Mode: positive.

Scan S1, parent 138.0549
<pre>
peak 50.0155 I=15 (C4H2+•)
peak 51.0234 I=7 (C4H3+ (loss of C3H5NO2))
peak 52.0185 I=2
peak 52.0309 I=1
peak 53.0027 I=8 (C3HO+ (loss of C4H7NO))
peak 53.0390 I=9 (C4H5+ (loss of C3H3NO2))
peak 56.9651 I=5
peak 62.0155 I=2
peak 65.0387 I=20 (C5H5+ (loss of C2H3NO2))
peak 66.0422 I=1
peak 66.0466 I=1
peak 67.0543 I=6 (C5H7+ (loss of C2HNO2))
peak 78.0340 I=4 (C5H4N+ (loss of C2H4O2))
peak 79.0416 I=8 (C5H5N+•)
peak 80.0494 I=2 (C5H6N+ (loss of C2H2O2))
peak 92.0495 I=3 (C6H6N+ (loss of CH2O2))
peak 93.0573 I=5 (C6H7N+•)
peak 94.0651 I=21 (C6H8N+ (loss of CO2))
peak 96.0444 I=8 (C5H6NO+ (loss of C2H2O))
peak 109.0523 I=8 (C6H7NO+•)
peak 110.0600 I=28 (C6H8NO+ (loss of CO))
peak 138.0550 I=100 (C7H8NO2+ (precursor))
</pre>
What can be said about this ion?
Ion formula C7H8NO2+; adduct and structure open. Likely class: Pyridines and derivatives. (p = 1.00). It comes off at 1.3 min.

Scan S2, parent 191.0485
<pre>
peak 56.0498 I=4 (C3H6N+ (loss of C3H5NO3S))
peak 56.9650 I=12
peak 57.9874 I=6
peak 58.9953 I=23 (C2H3S+ (loss of C4H8N2O3))
peak 61.0108 I=4
peak 74.9997 I=4
peak 76.0217 I=11 (C2H6NS+ (loss of C4H5NO3))
peak 76.0394 I=5 (C2H6NO2+ (loss of C4H5NOS))
peak 88.0216 I=100 (C3H6NS+ (loss of C3H5NO3))
peak 191.0485 I=12 (C6H11N2O3S+ (precursor))
</pre>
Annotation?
Ion formula C6H11N2O3S+; adduct and structure open. Likely class: Carboxylic acids and derivatives. (p = 1.00). It comes off at 1.6 min.

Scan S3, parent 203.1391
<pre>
peak 55.9348 I=4
peak 56.0499 I=6 (C3H6N+ (loss of C6H13NO3))
peak 56.9651 I=34
peak 57.0338 I=3
peak 58.0654 I=5 (C3H8N+ (loss of C6H11NO3))
peak 60.0812 I=21 (C3H10N+ (loss of C6H9NO3))
peak 67.0544 I=5 (C5H7+ (loss of C4H12N2O3))
peak 70.0654 I=5 (C4H8N+ (loss of C5H11NO3))
peak 84.0809 I=96 (C5H10N+ (loss of C4H9NO3))
peak 84.9597 I=7
peak 85.0284 I=100 (C4H5O2+ (loss of C5H14N2O))
peak 85.0842 I=4
peak 98.0965 I=51 (C6H12N+ (loss of C3H7NO3))
peak 111.8492 I=3
peak 130.0864 I=5 (C6H12NO2+ (loss of C3H7NO))
peak 143.1180 I=16 (C7H15N2O+ (loss of C2H4O2))
peak 145.0495 I=6
peak 161.1281 I=5 (C7H17N2O2+ (loss of C2H2O))
peak 203.1392 I=63 (C9H19N2O3+ (precursor))
</pre>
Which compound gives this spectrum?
Ion formula C9H19N2O3+; adduct and structure open. (p = 0.99). It comes off at 1.6 min.

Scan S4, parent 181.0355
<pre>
peak 53.9393 I=3
peak 53.9980 I=7 (C2NO+ (loss of C4H5N3O2))
peak 55.0295 I=11 (C2H3N2+ (loss of C4H2N2O3))
peak 56.0134 I=10 (C2H2NO+ (loss of C4H3N3O2))
peak 56.9651 I=9
peak 67.0292 I=100 (C3H3N2+ (loss of C3H2N2O3))
peak 68.0133 I=57 (C3H2NO+ (loss of C3H3N3O2))
peak 69.0084 I=8 (C2HN2O+ (loss of C4H4N2O2))
peak 82.0399 I=13 (C3H4N3+ (loss of C3HNO3))
peak 83.0238 I=3
peak 95.0239 I=19 (C4H3N2O+ (loss of C2H2N2O2))
peak 110.0350 I=16 (C4H4N3O+ (loss of C2HNO2))
peak 113.0344 I=11 (C4H5N2O2+ (loss of C2N2O))
peak 116.9663 I=3
peak 136.0140 I=4
peak 138.0298 I=9 (C5H4N3O2+ (loss of HNCO))
peak 156.0405 I=29
peak 174.9847 I=12
peak 181.0357 I=90 (C6H5N4O3+ (precursor))
</pre>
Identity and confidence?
C6H5N4O3+; most likely C6H4N4O3 as [M+H]+. No structure assigned. (p = 0.85). It comes off at 1.8 min.
Possible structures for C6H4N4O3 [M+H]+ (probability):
  Violapterin, Oc1cnc2c(O)nc(O)nc2n1 0.24
  O=c1cnc2[nH]c(=O)[nH]c(=O)c2[nH]1 0.06
  3-methylpurine-2,6,8-trione, Cn1c(=O)[nH]c(=O)c2c1=NC(=O)N=2 0.03
  none of these 0.67

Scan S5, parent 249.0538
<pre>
peak 55.9348 I=4
peak 56.0499 I=9 (C3H6N+ (loss of C5H7NO5S))
peak 56.9651 I=43
peak 57.9875 I=35
peak 58.9953 I=100 (C2H3S+ (loss of C6H10N2O5))
peak 70.0653 I=3
peak 72.9373 I=3
peak 76.0393 I=9 (C2H6NO2+ (loss of C6H7NO3S))
peak 85.0283 I=8 (C4H5O2+ (loss of C4H8N2O3S))
peak 86.9900 I=7 (C3H3OS+ (loss of C5H10N2O4))
peak 88.0214 I=3
peak 88.0395 I=7 (C3H6NO2+ (loss of C5H7NO3S))
peak 100.0216 I=67 (C4H6NS+ (loss of C4H7NO5))
peak 116.0165 I=32 (C4H6NOS+ (loss of C4H7NO4))
peak 146.0269 I=18 (C5H8NO2S+ (loss of C3H5NO3))
peak 162.0219 I=8 (C5H8NO3S+ (loss of C3H5NO2))
peak 203.0485 I=99 (C7H11N2O3S+ (loss of CH2O2))
peak 203.9384 I=7
peak 204.0515 I=7
peak 226.9538 I=3
peak 231.9955 I=7
peak 249.0540 I=25 (C8H13N2O5S+ (precursor))
</pre>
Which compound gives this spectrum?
C8H13N2O5S+; most likely C8H12N2O5S as [M+H]+. No structure assigned. Likely class: Carboxylic acids and derivatives. (p = 0.98). It comes off at 1.8 min.
Possible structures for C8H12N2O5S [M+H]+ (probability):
  O=C(O)CNC(=O)C1CSCC(C(=O)O)N1 (in silico) 0.09
  CC1(C(=O)O)NC(C(=O)NCC(=O)O)CS1 (in silico) 0.08
  none of these 0.83

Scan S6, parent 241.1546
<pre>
peak 51.0234 I=3 (C4H3+ (loss of C8H18N2O3))
peak 53.0026 I=3
peak 55.0545 I=5 (C4H7+ (loss of C8H14N2O3))
peak 55.9347 I=3
peak 56.9651 I=12
peak 57.0702 I=6 (C4H9+ (loss of C8H12N2O3))
peak 58.0654 I=79 (C3H8N+ (loss of C9H13NO3))
peak 60.9580 I=3
peak 69.0700 I=4 (C5H9+ (loss of C7H12N2O3))
peak 70.0652 I=11 (C4H8N+ (loss of C8H13NO3))
peak 84.0808 I=22 (C5H10N+ (loss of C7H11NO3))
peak 98.0966 I=3 (C6H12N+ (loss of C6H9NO3))
peak 128.1071 I=4 (C7H14NO+ (loss of C5H7NO2))
peak 196.0972 I=6 (C10H14NO3+ (loss of C2H7N))
peak 241.1548 I=100 (C12H21N2O3+ (precursor))
</pre>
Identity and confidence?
Ion formula C12H21N2O3+; adduct and structure open. Likely class: Carboxylic acids and derivatives. (p = 1.00). It comes off at 1.9 min.
Possible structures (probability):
  N,N-dimethyl-prolyl-proline, C[N+]1(C)CCCC1C(=O)N1CCCC1C(=O)O as [M]+ 0.30
  CN(C)CCC=CC(=O)N1CCCC1C(=O)O as [M+H]+ (in silico) 0.03
  none of these 0.67

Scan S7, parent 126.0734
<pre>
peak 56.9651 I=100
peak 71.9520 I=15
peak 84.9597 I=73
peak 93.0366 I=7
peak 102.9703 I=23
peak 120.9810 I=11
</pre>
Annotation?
Unknown. It comes off at 2.4 min.

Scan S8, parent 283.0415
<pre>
peak 55.0181 I=54 (C3H3O+)
peak 55.0548 I=5 (C4H7+)
peak 56.9650 I=6
peak 57.0701 I=8 (C4H9+)
peak 57.9874 I=7
peak 67.0545 I=5 (C5H7+)
peak 69.0699 I=10 (C5H9+)
peak 74.0059 I=100 (C2H4NS+)
peak 84.0445 I=9 (C4H6NO+ (loss of C4H9NO4S2))
peak 85.0398 I=40 (C3H5N2O+ (loss of C5H10O4S2))
peak 91.0542 I=5 (C7H7+ (loss of CH8N2O5S2))
peak 112.0393 I=10 (C5H6NO2+ (loss of C3H9NO3S2))
peak 113.0345 I=10 (C4H5N2O2+ (loss of C4H10O3S2))
peak 118.9621 I=7 (C3H3OS2+ (loss of C5H12N2O4))
peak 130.0499 I=78 (C5H8NO3+ (loss of C3H7NO2S2))
peak 131.0453 I=25 (C4H7N2O3+ (loss of C4H8O2S2))
peak 177.0328 I=75 (C5H9N2O3S+ (loss of C3H6O2S))
peak 180.0148 I=10 (C5H10NO2S2+ (loss of C3H5NO3))
peak 181.8771 I=5
peak 189.9986 I=13 (C6H8NO2S2+ (loss of C2H7NO3))
peak 248.0052 I=12 (C8H10NO4S2+ (loss of H2O + NH3))
peak 283.0411 I=41 (C8H15N2O5S2+ (precursor))
</pre>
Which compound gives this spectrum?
C8H15N2O5S2+; most likely C8H14N2O5S2 as [M+H]+. No structure assigned. Likely class: Carboxylic acids and derivatives. (p = 1.00). It comes off at 2.4 min.
Possible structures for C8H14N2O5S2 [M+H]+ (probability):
  NC(CSSCCC(=O)O)C(=O)NCC(=O)O (in silico) 0.22
  none of these 0.78

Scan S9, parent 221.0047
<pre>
peak 56.9651 I=6
peak 57.9875 I=34
peak 58.9953 I=100 (C2H3S+ (loss of C4H6N2O3S))
peak 70.0290 I=4
peak 76.0394 I=15 (C2H6NO2+ (loss of C4H3NOS2))
peak 86.9900 I=3
peak 90.9765 I=16
peak 116.0164 I=12 (C4H6NOS+ (loss of C2H3NO2S))
peak 117.9780 I=58 (C3H4NS2+ (loss of C3H5NO3))
peak 145.0613 I=6 (C5H9N2O3+ (loss of CS2))
peak 174.9992 I=14 (C5H7N2OS2+ (loss of CH2O2))
peak 202.9944 I=4
peak 221.0050 I=39 (C6H9N2O3S2+ (precursor))
</pre>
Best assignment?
C6H9N2O3S2+; most likely C6H8N2O3S2 as [M+H]+. No structure assigned. Likely class: Carboxylic acids and derivatives. (p = 0.93). It comes off at 3.3 min.
Possible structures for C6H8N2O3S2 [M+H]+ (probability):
  O=C(O)CNC(=O)C1CSC(=S)N1 0.33
  none of these 0.67

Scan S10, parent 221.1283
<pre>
peak 50.0155 I=3
peak 51.0232 I=5 (C4H3+ (loss of C8H14N2O2))
peak 53.0024 I=3 (C3HO+ (loss of C9H16N2O))
peak 53.0389 I=20 (C4H5+ (loss of C8H12N2O2))
peak 55.0181 I=3 (C3H3O+ (loss of C9H14N2O))
peak 56.0499 I=7 (C3H6N+ (loss of C9H11NO2))
peak 56.9651 I=7
peak 57.0465 I=3
peak 63.0232 I=4 (C5H3+ (loss of C7H14N2O2))
peak 72.0955 I=3
peak 74.9625 I=3
peak 80.0495 I=16 (C5H6N+ (loss of C7H11NO2))
peak 84.0808 I=35 (C5H10N+ (loss of C7H7NO2))
peak 90.9767 I=22
peak 91.9256 I=4
peak 95.0490 I=5 (C6H7O+ (loss of C6H10N2O))
peak 95.0546 I=4
peak 108.0444 I=51 (C6H6NO+ (loss of C6H11NO))
peak 136.0396 I=42 (C7H6NO2+ (loss of C5H11N))
peak 221.1287 I=100 (C12H17N2O2+ (precursor))
</pre>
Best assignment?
C12H17N2O2+; most likely C12H16N2O2 as [M+H]+. No structure assigned. (p = 0.95). It comes off at 3.5 min.
Possible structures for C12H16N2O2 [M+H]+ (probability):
  4-(piperidin-1-ylamino)benzoic acid, O=C(O)c1ccc(NN2CCCCC2)cc1 0.06
  1-[(2-nitrophenyl)methyl]piperidine, O=[N+]([O-])c1ccccc1CN1CCCCC1 0.05
  none of these 0.89

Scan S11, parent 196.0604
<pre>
peak 53.0026 I=22 (C3HO+ (loss of C6H9NO3))
peak 53.0389 I=6 (C4H5+ (loss of C5H5NO4))
peak 55.0182 I=16 (C3H3O+ (loss of C6H7NO3))
peak 55.0546 I=100 (C4H7+ (loss of C5H3NO4))
peak 55.9347 I=6
peak 56.0497 I=10 (C3H6N+ (loss of C6H4O4))
peak 56.9650 I=7
peak 57.0702 I=9
peak 65.0387 I=8 (C5H5+ (loss of C4H5NO4))
peak 67.0544 I=69 (C5H7+ (loss of C4H3NO4))
peak 69.0700 I=28
peak 70.0652 I=28
peak 79.0543 I=16 (C6H7+ (loss of C3H3NO4))
peak 81.0699 I=55 (C6H9+ (loss of C3HNO4))
peak 83.0858 I=6
peak 84.0443 I=33 (C4H6NO+ (loss of C5H4O3))
peak 84.0808 I=9
peak 91.0540 I=6 (C7H7+ (loss of C2H3NO4))
peak 93.0697 I=9 (C7H9+ (loss of C2HNO4))
peak 95.0855 I=41
peak 98.0602 I=9 (C5H8NO+ (loss of C4H2O3))
peak 121.0286 I=44 (C7H5O2+ (loss of C2H5NO2))
</pre>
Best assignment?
C9H10NO4+; most likely C9H9NO4 as [M+H]+. No structure assigned. (p = 0.99). It comes off at 4.3 min.

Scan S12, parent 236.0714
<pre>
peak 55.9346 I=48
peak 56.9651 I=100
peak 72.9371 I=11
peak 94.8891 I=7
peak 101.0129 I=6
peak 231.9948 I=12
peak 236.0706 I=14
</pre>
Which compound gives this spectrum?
Unknown. It comes off at 4.7 min.

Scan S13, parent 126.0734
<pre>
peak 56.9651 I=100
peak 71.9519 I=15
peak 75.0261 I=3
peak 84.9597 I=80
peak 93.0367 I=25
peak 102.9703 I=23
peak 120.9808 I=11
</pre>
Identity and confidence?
Unassigned. It comes off at 5.5 min.

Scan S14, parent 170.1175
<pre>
peak 53.0026 I=13 (C3HO+ (loss of C6H15NO))
peak 53.0390 I=12 (C4H5+ (loss of C5H11NO2))
peak 55.0182 I=9 (C3H3O+ (loss of C6H13NO))
peak 55.0546 I=100 (C4H7+ (loss of C5H9NO2))
peak 55.9347 I=30
peak 57.0702 I=14 (C4H9+ (loss of C5H7NO2))
peak 67.0544 I=13 (C5H7+ (loss of C4H9NO2))
peak 69.0700 I=5 (C5H9+ (loss of C4H7NO2))
peak 72.0445 I=26 (C3H6NO+ (loss of C6H10O))
peak 79.0543 I=20 (C6H7+ (loss of C3H9NO2))
peak 81.0700 I=5 (C6H9+ (loss of C3H7NO2))
peak 83.0855 I=27 (C6H11+ (loss of C3H5NO2))
peak 89.0709 I=10
peak 93.0701 I=5 (C7H9+ (loss of C2H7NO2))
peak 95.0490 I=5 (C6H7O+ (loss of C3H9NO))
peak 97.1013 I=28 (C7H13+ (loss of C2H3NO2))
peak 107.0853 I=21 (C8H11+ (loss of CH5NO2))
peak 124.1120 I=10 (C8H14N+ (loss of CH2O2))
peak 125.0962 I=19 (C8H13O+ (loss of CH3NO))
peak 135.0806 I=9 (C9H11O+ (loss of H2O + NH3))
peak 142.1226 I=5 (C8H16NO+ (loss of CO))
peak 170.1177 I=17 (C9H16NO2+ (precursor))
</pre>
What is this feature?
Ion formula C9H16NO2+; adduct and structure open. (p = 1.00). It comes off at 5.8 min.

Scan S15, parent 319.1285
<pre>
peak 51.0233 I=18 (C4H3+)
peak 53.0389 I=15 (C4H5+)
peak 55.0182 I=20 (C3H3O+)
peak 56.9651 I=42
peak 65.0388 I=25 (C5H5+)
peak 89.0385 I=13 (C7H5+)
peak 95.0490 I=21 (C6H7O+)
peak 115.0542 I=37 (C9H7+)
peak 128.0618 I=13 (C10H8+•)
peak 213.1019 I=17 (C13H13N2O+ (loss of C3H6O4))
peak 226.0737 I=36 (C13H10N2O2+•)
peak 229.0959 I=11
peak 231.9946 I=7
peak 240.0891 I=20 (C14H12N2O2+•)
peak 241.0972 I=86 (C14H13N2O2+ (loss of C2H6O3))
peak 250.0060 I=14
peak 255.1125 I=7 (C15H15N2O2+ (loss of CH2O2 + H2O))
peak 256.0962 I=38 (C15H14NO3+ (loss of CH5NO2))
peak 283.1077 I=83 (C16H15N2O3+ (loss of 2 H2O))
peak 301.1182 I=100 (C16H17N2O4+ (loss of H2O))
peak 302.0989 I=48
peak 303.1048 I=13
</pre>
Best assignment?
C16H19N2O5+; most likely C16H18N2O5 as [M+H]+. No structure assigned. (p = 0.95). It comes off at 6.4 min.
Possible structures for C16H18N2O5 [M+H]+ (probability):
  C=CC1=C(C)C(=O)NC1(O)C=C1NC(=O)C(CCC(=O)O)=C1C 0.07
  C=CC1=C(C)C(O)(C=C2NC(=O)C(CCC(=O)O)=C2C)NC1=O 0.04
  none of these 0.89

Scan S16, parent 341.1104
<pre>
peak 51.0610 I=3
peak 56.9651 I=20
peak 57.0703 I=4 (C4H9+)
peak 67.9143 I=4
peak 91.9250 I=8
peak 303.3177 I=4
peak 323.1009 I=58 (C16H16N2NaO4+ (loss of H2O))
peak 324.1027 I=7
peak 341.1109 I=100 (C16H18N2NaO5+ (precursor))
</pre>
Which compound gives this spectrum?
C16H18N2NaO5+; most likely C16H18N2O5 as [M+Na]+. No structure assigned. Another ion of the same compound would help confirm this. (p = 0.92). It comes off at 6.4 min.

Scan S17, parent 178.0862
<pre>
peak 50.0156 I=8
peak 51.0233 I=20 (C4H3+ (loss of C6H9NO2))
peak 55.0546 I=4 (C4H7+ (loss of C6H5NO2))
peak 55.9348 I=9
peak 56.9651 I=35
peak 57.0703 I=8 (C4H9+ (loss of C6H3NO2))
peak 63.0230 I=6 (C5H3+ (loss of C5H9NO2))
peak 81.0337 I=5 (C5H5O+ (loss of C5H7NO))
peak 88.0216 I=8
peak 88.0392 I=4 (C3H6NO2+ (loss of C7H6))
peak 91.0545 I=8 (C7H7+ (loss of C3H5NO2))
peak 106.0642 I=6 (C7H8N+ (loss of C3H4O2))
peak 113.9897 I=4
peak 117.0578 I=10 (C8H7N+•)
peak 132.0807 I=100 (C9H10N+ (loss of CH2O2))
peak 133.0835 I=5
peak 178.0860 I=21 (C10H12NO2+ (precursor))
</pre>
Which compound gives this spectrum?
C10H12NO2+; most likely C10H11NO2 as [M+H]+. No structure assigned. (p = 0.95). It comes off at 6.7 min.

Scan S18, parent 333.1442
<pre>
peak 51.0233 I=20 (C4H3+)
peak 53.0389 I=22 (C4H5+)
peak 55.0182 I=8 (C3H3O+)
peak 56.9651 I=15
peak 65.0388 I=22 (C5H5+)
peak 91.0543 I=28 (C7H7+)
peak 95.0490 I=20 (C6H7O+)
peak 96.0443 I=19 (C5H6NO+)
peak 115.0546 I=6 (C9H7+)
peak 130.0651 I=7 (C9H8N+)
peak 136.0758 I=7 (C8H10NO+ (loss of C9H11NO4))
peak 138.0553 I=7 (C7H8NO2+ (loss of C10H13NO3))
peak 146.0960 I=6 (C10H12N+ (loss of C7H9NO5))
peak 148.0757 I=14 (C9H10NO+ (loss of C8H11NO4))
peak 174.0913 I=21 (C11H12NO+ (loss of C6H9NO4))
peak 189.1010 I=6
peak 190.0871 I=5 (C11H12NO2+ (loss of C6H9NO3))
peak 191.0813 I=54 (C10H11N2O2+ (loss of C7H10O3))
peak 216.1022 I=24 (C13H14NO2+ (loss of C4H7NO3))
peak 231.1121 I=6 (C13H15N2O2+ (loss of C4H6O3))
peak 315.1336 I=8 (C17H19N2O4+ (loss of H2O))
peak 333.1441 I=100 (C17H21N2O5+ (precursor))
</pre>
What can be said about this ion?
Ion formula C17H21N2O5+; adduct and structure open. (p = 0.94). It comes off at 7.1 min.
Possible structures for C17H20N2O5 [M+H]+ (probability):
  Cc1ccc2c(c1)N1C(=O)OCC1CCN(C(=O)CCC(=O)O)C2 0.15
  none of these 0.85

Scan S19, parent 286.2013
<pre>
peak 55.0545 I=10 (C4H7+)
peak 60.0810 I=13 (C3H10N+)
peak 85.0284 I=100 (C4H5O2+)
peak 227.1278 I=3
peak 286.2015 I=36 (C15H28NO4+ (precursor))
</pre>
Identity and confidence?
Ion formula C15H28NO4+; adduct and structure open. Likely class: Fatty Acyls. (p = 1.00). It comes off at 7.4 min.

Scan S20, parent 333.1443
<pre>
peak 51.0233 I=11 (C4H3+)
peak 53.0389 I=10 (C4H5+)
peak 55.0181 I=10 (C3H3O+)
peak 65.0386 I=12 (C5H5+)
peak 85.0651 I=6 (C5H9O+)
peak 89.0389 I=5 (C7H5+)
peak 91.0543 I=27 (C7H7+)
peak 95.0491 I=9 (C6H7O+)
peak 96.0446 I=9 (C5H6NO+)
peak 118.0653 I=6 (C8H8N+)
peak 136.0759 I=10 (C8H10NO+ (loss of C9H11NO4))
peak 138.0553 I=8 (C7H8NO2+ (loss of C10H13NO3))
peak 162.0914 I=6 (C10H12NO+ (loss of C7H9NO4))
peak 174.0911 I=10 (C11H12NO+ (loss of C6H9NO4))
peak 175.1965 I=5
peak 190.0858 I=7 (C11H12NO2+ (loss of C6H9NO3))
peak 215.1177 I=6 (C13H15N2O+ (loss of C4H6O4))
peak 216.1015 I=9 (C13H14NO2+ (loss of C4H7NO3))
peak 231.1125 I=12 (C13H15N2O2+ (loss of C4H6O3))
peak 292.6943 I=6
peak 315.1339 I=11 (C17H19N2O4+ (loss of H2O))
peak 333.1443 I=100 (C17H21N2O5+ (precursor))
</pre>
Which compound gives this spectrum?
Ion formula C17H21N2O5+; adduct and structure open. (p = 0.90). It comes off at 7.5 min.

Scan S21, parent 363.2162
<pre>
peak 51.0234 I=10 (C4H3+)
peak 53.0389 I=22 (C4H5+)
peak 55.0184 I=7 (C3H3O+)
peak 65.0386 I=7 (C5H5+)
peak 79.0543 I=9 (C6H7+)
peak 91.0543 I=24 (C7H7+)
peak 95.0492 I=22 (C6H7O+)
peak 95.0860 I=4 (C7H11+)
peak 97.0649 I=10 (C6H9O+)
peak 105.0695 I=6 (C8H9+)
peak 109.0645 I=8 (C7H9O+)
peak 115.0547 I=7 (C9H7+)
peak 117.8916 I=4
peak 121.0645 I=35 (C8H9O+)
peak 128.0620 I=10 (C10H8+•)
peak 165.0708 I=5 (C13H9+ (loss of C8H22O5))
peak 363.2166 I=100 (C21H31O5+ (precursor))
</pre>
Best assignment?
Ion formula C21H31O5+; adduct and structure open. Likely class: Steroids and steroid derivatives. (p = 1.00). It comes off at 7.9 min.

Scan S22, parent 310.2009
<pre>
peak 57.0340 I=8 (C3H5O+)
peak 79.0546 I=5 (C6H7+)
peak 81.0698 I=13 (C6H9+)
peak 85.0284 I=100 (C4H5O2+)
peak 93.0702 I=7 (C7H9+)
peak 139.8228 I=5
peak 178.0324 I=5
peak 310.2014 I=45 (C17H28NO4+ (precursor))
</pre>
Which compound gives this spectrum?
Ion formula C17H28NO4+; adduct and structure open. Likely class: Fatty Acyls. (p = 1.00). It comes off at 8.1 min.

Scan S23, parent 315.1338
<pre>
peak 51.0233 I=9 (C4H3+)
peak 53.0390 I=13 (C4H5+)
peak 55.0182 I=9 (C3H3O+)
peak 56.9651 I=8
peak 63.0232 I=4 (C5H3+)
peak 65.0387 I=11 (C5H5+)
peak 81.0699 I=20 (C6H9+)
peak 85.0649 I=22 (C5H9O+)
peak 89.0385 I=4 (C7H5+)
peak 91.0544 I=4 (C7H7+)
peak 95.0493 I=9 (C6H7O+)
peak 115.0544 I=11 (C9H7+)
peak 130.0649 I=3 (C9H8N+ (loss of C8H11NO4))
peak 134.0597 I=4 (C8H8NO+ (loss of C9H11NO3))
peak 186.0915 I=14 (C12H12NO+ (loss of C5H7NO3))
peak 215.1182 I=15 (C13H15N2O+ (loss of C4H4O3))
peak 243.1123 I=25 (C14H15N2O2+ (loss of C3H4O2))
peak 255.1147 I=3
peak 269.1290 I=3 (C16H17N2O2+ (loss of CH2O2))
peak 287.1384 I=11 (C16H19N2O3+ (loss of CO))
peak 297.1231 I=5 (C17H17N2O3+ (loss of H2O))
peak 315.1337 I=100 (C17H19N2O4+ (precursor))
</pre>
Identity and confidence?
Ion formula C17H19N2O4+; adduct and structure open. (p = 0.98). It comes off at 8.5 min.

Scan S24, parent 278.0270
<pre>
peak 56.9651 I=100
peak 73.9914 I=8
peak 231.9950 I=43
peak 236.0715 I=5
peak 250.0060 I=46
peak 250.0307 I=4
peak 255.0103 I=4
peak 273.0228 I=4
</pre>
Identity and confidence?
No confident match or formula. It comes off at 8.7 min.

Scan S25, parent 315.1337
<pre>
peak 53.0025 I=4 (C3HO+)
peak 53.0389 I=12 (C4H5+)
peak 55.0182 I=13 (C3H3O+)
peak 56.9652 I=4
peak 65.0387 I=15 (C5H5+)
peak 81.0699 I=22 (C6H9+)
peak 85.0648 I=22 (C5H9O+)
peak 89.0385 I=4 (C7H5+)
peak 91.0542 I=5 (C7H7+)
peak 95.0490 I=6 (C6H7O+)
peak 109.0648 I=5 (C7H9O+)
peak 115.0542 I=5 (C9H7+)
peak 148.0757 I=4 (C9H10NO+ (loss of C8H9NO3))
peak 161.0711 I=17 (C9H9N2O+ (loss of C8H10O3))
peak 204.1028 I=4 (C12H14NO2+ (loss of C5H5NO2))
peak 243.1129 I=29 (C14H15N2O2+ (loss of C3H4O2))
peak 244.1153 I=4
peak 246.1115 I=4
peak 287.1378 I=5
peak 297.1237 I=5 (C17H17N2O3+ (loss of H2O))
peak 298.1265 I=4
peak 315.1336 I=100 (C17H19N2O4+ (precursor))
</pre>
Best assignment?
Ion formula C17H19N2O4+; adduct and structure open. (p = 0.98). It comes off at 8.9 min.

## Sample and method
Source: Homo sapiens
Acquired on: Q Exactive
Study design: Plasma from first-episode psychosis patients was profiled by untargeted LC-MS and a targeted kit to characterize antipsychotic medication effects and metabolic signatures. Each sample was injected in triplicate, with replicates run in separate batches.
Material: plasma
Clinical group: first episode psychosis
Study: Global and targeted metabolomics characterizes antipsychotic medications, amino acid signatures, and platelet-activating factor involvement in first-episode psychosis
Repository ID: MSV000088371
